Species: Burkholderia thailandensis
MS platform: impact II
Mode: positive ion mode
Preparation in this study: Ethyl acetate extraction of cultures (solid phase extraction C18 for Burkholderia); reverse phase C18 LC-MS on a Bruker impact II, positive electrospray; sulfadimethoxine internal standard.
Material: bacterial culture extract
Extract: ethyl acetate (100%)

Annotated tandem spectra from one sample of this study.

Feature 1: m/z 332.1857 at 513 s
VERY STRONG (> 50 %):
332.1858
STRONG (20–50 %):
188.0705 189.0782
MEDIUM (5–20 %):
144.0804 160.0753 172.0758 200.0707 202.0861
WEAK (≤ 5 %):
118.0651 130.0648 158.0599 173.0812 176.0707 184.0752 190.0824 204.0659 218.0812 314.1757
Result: The ion is C19H26NO4+. Confidence 1.00.
Fragment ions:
- 332.1858 C19H26NO4+ (precursor)
- 218.0812 C12H12NO3+ loss of C7H14O
- 202.0861 C12H12NO2+ loss of C7H14O2
- 200.0707 C12H10NO2+ loss of C7H16O2
- 189.0782 C11H11NO2+•
- 188.0705 C11H10NO2+ loss of C8H16O2
- 184.0752 C12H10NO+ loss of C7H16O3
- 176.0707 C10H10NO2+ loss of C9H16O2
- 172.0758 C11H10NO+ loss of C8H16O3
- 160.0753 C10H10NO+ loss of C9H16O3
- 158.0599 C10H8NO+ loss of C9H18O3
- 144.0804 C10H10N+ loss of C9H16O4
- 130.0648 C9H8N+
- 118.0651 C8H8N+

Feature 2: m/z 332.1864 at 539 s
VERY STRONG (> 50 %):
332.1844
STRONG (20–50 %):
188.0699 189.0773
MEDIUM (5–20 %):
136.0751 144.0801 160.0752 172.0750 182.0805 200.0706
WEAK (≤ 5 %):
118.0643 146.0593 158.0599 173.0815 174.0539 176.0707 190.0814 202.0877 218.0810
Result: The ion is C19H26NO4+. Confidence 0.99.
Fragment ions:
- 332.1844 C19H26NO4+ (precursor)
- 218.0810 C12H12NO3+ loss of C7H14O
- 200.0706 C12H10NO2+ loss of C7H16O2
- 189.0773 C11H11NO2+•
- 188.0699 C11H10NO2+ loss of C8H16O2
- 182.0805 C9H12NO3+ loss of C10H14O
- 176.0707 C10H10NO2+ loss of C9H16O2
- 174.0539 C10H8NO2+ loss of C9H18O2
- 172.0750 C11H10NO+ loss of C8H16O3
- 160.0752 C10H10NO+ loss of C9H16O3
- 158.0599 C10H8NO+ loss of C9H18O3
- 146.0593 C9H8NO+ loss of C10H18O3
- 144.0801 C10H10N+ loss of C9H16O4
- 136.0751 C8H10NO+ loss of C11H16O3
- 118.0643 C8H8N+

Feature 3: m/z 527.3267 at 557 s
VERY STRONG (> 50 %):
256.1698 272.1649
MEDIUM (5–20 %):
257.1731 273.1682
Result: Unknown.

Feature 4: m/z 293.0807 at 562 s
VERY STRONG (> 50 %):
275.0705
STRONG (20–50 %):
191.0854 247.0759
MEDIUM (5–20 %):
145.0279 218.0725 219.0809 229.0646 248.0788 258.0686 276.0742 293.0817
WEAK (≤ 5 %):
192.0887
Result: Ion C18H13O4+, likely [M+H]+ of C18H12O4; structure open. Confidence 0.99.
Chance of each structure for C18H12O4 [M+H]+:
- 0.24 Polyporic acid, O=C1C(O)=C(c2ccccc2)C(=O)C(O)=C1c1ccccc1
- 0.06 triphenylene-1,2,3,4-tetrol, Oc1c(O)c(O)c2c3ccccc3c3ccccc3c2c1O
- 0.04 O=C1OC(O)c2cccc3ccc(-c4ccc(O)cc4)c1c23
- 0.66 not listed
Fragment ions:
- 293.0817 C18H13O4+ (precursor)
- 275.0705 C18H11O3+ loss of H2O
- 229.0646 C17H9O+ loss of CH2O2 + H2O
- 191.0854 C15H11+ loss of C3H2O4
- 145.0279 C9H5O2+ loss of C9H8O2

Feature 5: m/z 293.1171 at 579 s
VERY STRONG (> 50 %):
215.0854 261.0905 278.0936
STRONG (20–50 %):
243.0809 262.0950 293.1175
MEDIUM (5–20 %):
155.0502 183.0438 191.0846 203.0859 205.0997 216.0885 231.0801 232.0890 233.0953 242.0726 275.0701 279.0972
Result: Ion C19H17O3+, likely [M+H]+ of C19H16O3; structure open. Likely class: Benzene and substituted derivatives. Confidence 1.00.
Fragment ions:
- 293.1175 C19H17O3+ (precursor)
- 278.0936 C18H14O3+•
- 261.0905 C18H13O2+ loss of CH4O
- 242.0726 C18H10O+•
- 233.0953 C17H13O+ loss of C2H4O2
- 231.0801 C17H11O+ loss of C2H6O2
- 215.0854 C17H11+ loss of C2H6O3
- 205.0997 C16H13+ loss of C3H4O3
- 191.0846 C15H11+ loss of C4H6O3
- 183.0438 C12H7O2+ loss of C7H10O

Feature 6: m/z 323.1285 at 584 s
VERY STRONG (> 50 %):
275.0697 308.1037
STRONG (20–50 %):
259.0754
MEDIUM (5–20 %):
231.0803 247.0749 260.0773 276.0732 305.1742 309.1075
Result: Ion C20H19O4+, likely [M+H]+ of C20H18O4; structure open. Likely class: Benzene and substituted derivatives. Confidence 1.00.
Chance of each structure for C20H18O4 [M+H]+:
- 0.09 4''-Deoxyterphenyllin, COc1cc(-c2ccccc2)c(OC)c(O)c1-c1ccc(O)cc1
- 0.09 2,5-dimethoxy-3,6-diphenylbenzene-1,4-diol, COc1c(O)c(-c2ccccc2)c(OC)c(O)c1-c1ccccc1
- 0.07 4,6-dimethoxy-2,5-diphenylbenzene-1,3-diol, COc1c(O)c(-c2ccccc2)c(O)c(OC)c1-c1ccccc1
- 0.06 3-(4-hydroxyphenyl)-2,5-dimethoxy-6-phenylphenol, COc1cc(-c2ccc(O)cc2)c(OC)c(O)c1-c1ccccc1
- 0.69 not listed
Fragment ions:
- 308.1037 C19H16O4+•
- 275.0697 C18H11O3+ loss of C2H8O
- 259.0754 C18H11O2+ loss of C2H8O2
- 247.0749 C17H11O2+ loss of C3H8O2
- 231.0803 C17H11O+ loss of C3H8O3

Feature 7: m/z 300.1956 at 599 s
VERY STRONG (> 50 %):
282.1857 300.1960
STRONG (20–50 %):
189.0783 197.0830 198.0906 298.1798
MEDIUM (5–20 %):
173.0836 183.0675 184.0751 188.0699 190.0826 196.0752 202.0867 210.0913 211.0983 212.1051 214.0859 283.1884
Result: No annotation.

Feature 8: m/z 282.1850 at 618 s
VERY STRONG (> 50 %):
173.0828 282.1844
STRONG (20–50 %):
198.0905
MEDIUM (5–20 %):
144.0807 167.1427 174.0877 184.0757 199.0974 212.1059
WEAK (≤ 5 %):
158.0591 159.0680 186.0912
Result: Ion C19H24NO+, likely [M+H]+ of C19H23NO; structure open. Likely class: Quinolines and derivatives. Confidence 0.84.
Chance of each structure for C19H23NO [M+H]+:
- 0.13 3-methyl-2-[(1E,3E)-nona-1,3-dienyl]-1H-quinolin-4-one, CCCCCC=CC=Cc1[nH]c2ccccc2c(=O)c1C
- 0.06 2-[(2E)-3,7-dimethylocta-2,6-dienyl]-1H-quinolin-4-one, CC(C)=CCCC(C)=CCc1cc(=O)c2ccccc2[nH]1
- 0.05 CCC=CCCC1CCc2cc(=O)c3ccccc3n2C1
- 0.03 CCC=CCC=CCCc1cc(=O)c2ccccc2n1C (in silico)
- 0.73 not listed
Fragment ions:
- 282.1844 C19H24NO+ (precursor)
- 212.1059 C14H14NO+ loss of C5H10
- 198.0905 C13H12NO+ loss of C6H12
- 186.0912 C12H12NO+ loss of C7H12
- 184.0757 C12H10NO+ loss of C7H14
- 173.0828 C11H11NO+•
- 167.1427 C11H19O+ loss of C8H5N
- 158.0591 C10H8NO+ loss of C9H16
- 144.0807 C10H10N+ loss of C9H14O

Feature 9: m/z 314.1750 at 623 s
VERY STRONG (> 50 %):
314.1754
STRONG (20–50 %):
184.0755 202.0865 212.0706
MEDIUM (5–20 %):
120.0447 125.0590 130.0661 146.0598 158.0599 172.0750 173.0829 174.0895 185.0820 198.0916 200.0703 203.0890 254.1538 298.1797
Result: Unknown.

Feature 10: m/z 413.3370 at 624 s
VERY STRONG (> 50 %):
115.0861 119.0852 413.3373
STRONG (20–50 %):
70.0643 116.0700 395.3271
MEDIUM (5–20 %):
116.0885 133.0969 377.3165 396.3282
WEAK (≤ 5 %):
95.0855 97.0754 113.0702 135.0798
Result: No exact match. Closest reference: FA 16:1 amide of ornithine ([M+H]+ 369.3112), shifted by +44.0262 (+C2H4O). That gives C23H44N2O4 ([M+H]+). Treat the relationship as a lead only.
Fragment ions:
- 413.3373 C23H45N2O4+ (precursor)
- 395.3271 C23H43N2O3+ loss of H2O
- 377.3165 C23H41N2O2+ loss of 2 H2O
- 135.0798 C9H11O+
- 133.0969 C5H13N2O2+
- 119.0852 C9H11+
- 116.0700 C5H10NO2+
- 115.0861 C5H11N2O+
- 97.0754 C5H9N2+
- 95.0855 C7H11+
- 70.0643 C4H8N+

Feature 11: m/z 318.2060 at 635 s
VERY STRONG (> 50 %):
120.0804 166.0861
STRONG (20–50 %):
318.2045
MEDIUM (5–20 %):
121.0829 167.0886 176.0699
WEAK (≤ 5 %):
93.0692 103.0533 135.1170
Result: The ion is C19H28NO3+. Likely class: Carboxylic acids and derivatives. Confidence 1.00.
Fragment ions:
- 318.2045 C19H28NO3+ (precursor)
- 176.0699 C10H10NO2+ loss of C9H18O
- 166.0861 C9H12NO2+ loss of C10H16O
- 135.1170 C10H15+ loss of C9H13NO3
- 120.0804 C8H10N+ loss of C11H18O3
- 103.0533 C8H7+
- 93.0692 C7H9+

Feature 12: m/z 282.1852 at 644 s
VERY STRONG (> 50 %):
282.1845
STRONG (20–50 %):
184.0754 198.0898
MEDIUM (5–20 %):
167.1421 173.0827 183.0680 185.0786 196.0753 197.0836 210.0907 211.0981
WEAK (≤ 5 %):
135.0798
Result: The ion is best explained as C19H24NO+.
Fragment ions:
- 282.1845 C19H24NO+ (precursor)
- 211.0981 C14H13NO+•
- 210.0907 C14H12NO+ loss of C5H12
- 198.0898 C13H12NO+ loss of C6H12
- 197.0836 C13H11NO+•
- 196.0753 C13H10NO+ loss of C6H14
- 184.0754 C12H10NO+ loss of C7H14
- 183.0680 C12H9NO+•
- 173.0827 C11H11NO+•
- 167.1421 C11H19O+ loss of C8H5N
- 135.0798 C9H11O+ loss of C10H13N

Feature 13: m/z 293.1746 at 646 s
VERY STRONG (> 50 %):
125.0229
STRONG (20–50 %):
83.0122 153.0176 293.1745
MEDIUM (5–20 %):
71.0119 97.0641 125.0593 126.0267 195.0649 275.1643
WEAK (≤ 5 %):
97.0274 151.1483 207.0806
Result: The ion is C17H25O4+. Confidence 0.99.
Fragment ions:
- 293.1745 C17H25O4+ (precursor)
- 275.1643 C17H23O3+ loss of H2O
- 195.0649 C10H11O4+ loss of C7H14
- 153.0176 C7H5O4+ loss of C10H20
- 151.1483 C11H19+ loss of C6H6O4
- 125.0593 C7H9O2+ loss of C10H16O2
- 125.0229 C6H5O3+ loss of C11H20O
- 97.0641 C6H9O+ loss of C11H16O3
- 97.0274 C5H5O2+ loss of C12H20O2
- 83.0122 C4H3O2+
- 71.0119 C3H3O2+

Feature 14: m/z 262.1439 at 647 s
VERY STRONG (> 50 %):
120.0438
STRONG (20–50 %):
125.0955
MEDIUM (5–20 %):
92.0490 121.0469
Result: The ion is C15H20NO3+. Likely class: Benzene and substituted derivatives. Confidence 1.00.
Fragment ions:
- 125.0955 C8H13O+ loss of C7H7NO2
- 120.0438 C7H6NO+ loss of C8H14O2
- 92.0490 C6H6N+ loss of C9H14O3

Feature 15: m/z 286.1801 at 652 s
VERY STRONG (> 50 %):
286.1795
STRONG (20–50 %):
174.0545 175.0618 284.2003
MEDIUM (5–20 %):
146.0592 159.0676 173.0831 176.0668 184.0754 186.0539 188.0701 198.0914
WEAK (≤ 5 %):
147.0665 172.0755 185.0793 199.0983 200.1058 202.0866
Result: No annotation.

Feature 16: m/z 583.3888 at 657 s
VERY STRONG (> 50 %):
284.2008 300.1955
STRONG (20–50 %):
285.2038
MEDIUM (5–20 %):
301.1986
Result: Not annotated.

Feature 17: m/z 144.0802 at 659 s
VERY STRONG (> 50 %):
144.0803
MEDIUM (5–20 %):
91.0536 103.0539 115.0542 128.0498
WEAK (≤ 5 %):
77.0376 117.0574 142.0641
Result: The ion is C10H10N+. Likely class: Indoles and derivatives. Confidence 1.00.
Fragment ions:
- 144.0803 C10H10N+ (precursor)
- 128.0498 C9H6N+ loss of CH4
- 117.0574 C8H7N+•
- 115.0542 C9H7+ loss of CH3N
- 103.0539 C8H7+ loss of C2H3N
- 91.0536 C7H7+ loss of C3H3N
- 77.0376 C6H5+ loss of C4H5N

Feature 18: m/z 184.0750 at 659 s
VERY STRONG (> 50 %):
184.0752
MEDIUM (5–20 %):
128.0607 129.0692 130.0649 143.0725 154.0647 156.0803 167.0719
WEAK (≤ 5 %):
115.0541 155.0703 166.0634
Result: The ion is C12H10NO+. Confidence 1.00.
Fragment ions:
- 184.0752 C12H10NO+ (precursor)
- 167.0719 C12H9N+•
- 156.0803 C11H10N+ loss of CO
- 154.0647 C11H8N+ loss of CH2O
- 143.0725 C10H9N+•
- 130.0649 C9H8N+ loss of C3H2O
- 129.0692 C10H9+ loss of C2HNO
- 128.0607 C10H8+•
- 115.0541 C9H7+ loss of C3H3NO

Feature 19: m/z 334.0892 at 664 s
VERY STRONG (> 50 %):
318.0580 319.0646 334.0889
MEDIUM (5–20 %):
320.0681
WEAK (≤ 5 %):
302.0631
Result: Ion C20H16NO2S+, likely [M+H]+ of C20H15NO2S; structure open. Confidence 0.97.
Fragment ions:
- 334.0889 C20H16NO2S+ (precursor)
- 319.0646 C19H13NO2S+•
- 318.0580 C19H12NO2S+ loss of CH4
- 302.0631 C19H12NOS+ loss of CH4O

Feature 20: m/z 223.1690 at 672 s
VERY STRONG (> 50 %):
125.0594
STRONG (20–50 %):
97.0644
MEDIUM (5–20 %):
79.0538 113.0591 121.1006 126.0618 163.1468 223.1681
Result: The ion is C14H23O2+. Confidence 1.00.
Fragment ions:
- 223.1681 C14H23O2+ (precursor)
- 163.1468 C12H19+ loss of C2H4O2
- 125.0594 C7H9O2+ loss of C7H14
- 121.1006 C9H13+ loss of C5H10O2
- 113.0591 C6H9O2+ loss of C8H14
- 97.0644 C6H9O+ loss of C8H14O
- 79.0538 C6H7+ loss of C8H16O2

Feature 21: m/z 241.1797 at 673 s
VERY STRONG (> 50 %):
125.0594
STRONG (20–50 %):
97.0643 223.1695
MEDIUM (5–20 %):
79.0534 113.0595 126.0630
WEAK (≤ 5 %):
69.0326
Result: The ion is C14H25O3+. Confidence 1.00.
Fragment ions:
- 223.1695 C14H23O2+ loss of H2O
- 125.0594 C7H9O2+ loss of C7H16O
- 113.0595 C6H9O2+ loss of C8H16O
- 97.0643 C6H9O+ loss of C8H16O2
- 79.0534 C6H7+ loss of C8H18O3
- 69.0326 C4H5O+ loss of C10H20O2

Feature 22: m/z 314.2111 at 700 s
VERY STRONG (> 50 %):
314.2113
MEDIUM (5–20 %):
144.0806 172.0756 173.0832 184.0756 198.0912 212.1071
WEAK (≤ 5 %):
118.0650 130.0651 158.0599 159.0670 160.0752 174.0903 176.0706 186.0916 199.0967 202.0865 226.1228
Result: Level 4: C20H27NO2 | [M+H]+.
Fragment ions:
- 314.2113 C20H28NO2+ (precursor)
- 226.1228 C15H16NO+ loss of C5H12O
- 212.1071 C14H14NO+ loss of C6H14O
- 202.0865 C12H12NO2+ loss of C8H16
- 198.0912 C13H12NO+ loss of C7H16O
- 186.0916 C12H12NO+ loss of C8H16O
- 184.0756 C12H10NO+ loss of C8H18O
- 176.0706 C10H10NO2+ loss of C10H18
- 174.0903 C11H12NO+ loss of C9H16O
- 173.0832 C11H11NO+•
- 172.0756 C11H10NO+ loss of C9H18O
- 160.0752 C10H10NO+ loss of C10H18O
- 159.0670 C10H9NO+•
- 158.0599 C10H8NO+ loss of C10H20O
- 144.0806 C10H10N+ loss of C10H18O2
- 130.0651 C9H8N+ loss of C11H20O2
- 118.0650 C8H8N+ loss of C12H20O2

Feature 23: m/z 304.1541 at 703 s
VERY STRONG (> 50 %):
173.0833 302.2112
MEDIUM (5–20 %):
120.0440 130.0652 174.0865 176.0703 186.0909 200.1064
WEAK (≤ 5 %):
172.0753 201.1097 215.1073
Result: Not annotated.

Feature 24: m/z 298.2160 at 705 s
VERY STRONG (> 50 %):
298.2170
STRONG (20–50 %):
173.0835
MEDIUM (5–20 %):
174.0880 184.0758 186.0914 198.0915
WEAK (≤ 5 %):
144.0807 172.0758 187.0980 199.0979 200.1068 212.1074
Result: Ion C20H28NO+, likely [M+H]+ of C20H27NO; structure open. Likely class: Quinolines and derivatives. Confidence 0.97.
Chance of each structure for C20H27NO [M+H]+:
- 0.08 2-dec-2-enyl-3-methyl-1H-quinolin-4-one, CCCCCCCC=CCc1[nH]c2ccccc2c(=O)c1C (in silico)
- 0.07 3-ethyl-2-non-2-enyl-1H-quinolin-4-one, CCCCCCC=CCc1[nH]c2ccccc2c(=O)c1CC
- 0.04 1,3-dimethyl-2-[(E)-non-2-enyl]quinolin-4-one, CCCCCCC=CCc1c(C)c(=O)c2ccccc2n1C
- 0.81 not listed
Fragment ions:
- 298.2170 C20H28NO+ (precursor)
- 200.1068 C13H14NO+ loss of C7H14
- 198.0915 C13H12NO+ loss of C7H16
- 186.0914 C12H12NO+ loss of C8H16
- 184.0758 C12H10NO+ loss of C8H18
- 173.0835 C11H11NO+•
- 172.0758 C11H10NO+ loss of C9H18
- 144.0807 C10H10N+ loss of C10H18O

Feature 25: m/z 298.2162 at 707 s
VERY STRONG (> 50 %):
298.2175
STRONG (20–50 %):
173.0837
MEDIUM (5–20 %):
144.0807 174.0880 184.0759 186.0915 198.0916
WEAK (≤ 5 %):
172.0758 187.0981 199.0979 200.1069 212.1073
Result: No confident match or formula.

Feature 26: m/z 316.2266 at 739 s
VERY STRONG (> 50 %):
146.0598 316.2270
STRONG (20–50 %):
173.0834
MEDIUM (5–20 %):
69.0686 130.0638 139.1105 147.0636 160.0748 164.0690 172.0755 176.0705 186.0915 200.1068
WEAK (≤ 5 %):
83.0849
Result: Ion C20H30NO2+, likely [M+H]+ of C20H29NO2; structure open. Likely class: Quinolines and derivatives. Confidence 0.92.
Chance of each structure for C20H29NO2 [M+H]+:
- 0.20 1-oxido-2-undecyl-1H-quinolin-1-ium-4-one, CCCCCCCCCCCC1=CC(=O)c2ccccc2[NH+]1[O-]
- 0.10 2-decyl-1-hydroxy-3-methylquinolin-4-one, CCCCCCCCCCc1c(C)c(=O)c2ccccc2n1O
- 0.04 3-decyl-1-hydroxy-2-methylquinolin-4-one, CCCCCCCCCCc1c(C)n(O)c2ccccc2c1=O
- 0.03 1-methoxy-3-methyl-2-nonylquinolin-4-one, CCCCCCCCCc1c(C)c(=O)c2ccccc2n1OC
- 0.63 not listed
Fragment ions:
- 316.2270 C20H30NO2+ (precursor)
- 200.1068 C13H14NO+ loss of C7H16O
- 186.0915 C12H12NO+ loss of C8H18O
- 176.0705 C10H10NO2+ loss of C10H20
- 173.0834 C11H11NO+•
- 172.0755 C11H10NO+ loss of C9H20O
- 164.0690 C9H10NO2+ loss of C11H20
- 160.0748 C10H10NO+ loss of C10H20O
- 146.0598 C9H8NO+ loss of C11H22O
- 139.1105 C9H15O+ loss of C11H15NO
- 130.0638 C9H8N+ loss of C11H22O2
- 83.0849 C6H11+
- 69.0686 C5H9+

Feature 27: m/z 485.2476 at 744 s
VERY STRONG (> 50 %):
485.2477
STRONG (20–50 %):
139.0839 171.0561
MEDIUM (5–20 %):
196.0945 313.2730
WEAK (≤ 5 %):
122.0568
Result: Unknown.

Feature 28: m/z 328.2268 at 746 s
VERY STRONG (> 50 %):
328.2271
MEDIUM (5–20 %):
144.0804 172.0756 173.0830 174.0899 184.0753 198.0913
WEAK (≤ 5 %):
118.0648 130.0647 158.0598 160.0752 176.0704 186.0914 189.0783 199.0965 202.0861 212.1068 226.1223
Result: Formula C21H29NO2 ([M+H]+), rings plus double bonds: 8. No structure assigned.
Fragment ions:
- 328.2271 C21H30NO2+ (precursor)
- 226.1223 C15H16NO+ loss of C6H14O
- 212.1068 C14H14NO+ loss of C7H16O
- 202.0861 C12H12NO2+ loss of C9H18
- 198.0913 C13H12NO+ loss of C8H18O
- 189.0783 C11H11NO2+•
- 186.0914 C12H12NO+ loss of C9H18O
- 184.0753 C12H10NO+ loss of C9H20O
- 176.0704 C10H10NO2+ loss of C11H20
- 174.0899 C11H12NO+ loss of C10H18O
- 173.0830 C11H11NO+•
- 172.0756 C11H10NO+ loss of C10H20O
- 160.0752 C10H10NO+ loss of C11H20O
- 158.0598 C10H8NO+ loss of C11H22O
- 144.0804 C10H10N+ loss of C11H20O2
- 130.0647 C9H8N+ loss of C12H22O2
- 118.0648 C8H8N+

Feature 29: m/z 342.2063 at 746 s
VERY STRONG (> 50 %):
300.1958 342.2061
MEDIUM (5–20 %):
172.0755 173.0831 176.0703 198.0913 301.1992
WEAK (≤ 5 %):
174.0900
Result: The ion is C21H28NO3+. Likely class: Quinolines and derivatives. Confidence 0.94.
Fragment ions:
- 342.2061 C21H28NO3+ (precursor)
- 300.1958 C19H26NO2+ loss of C2H2O
- 198.0913 C13H12NO+ loss of C8H16O2
- 176.0703 C10H10NO2+ loss of C11H18O
- 174.0900 C11H12NO+ loss of C10H16O2
- 172.0755 C11H10NO+ loss of C10H18O2
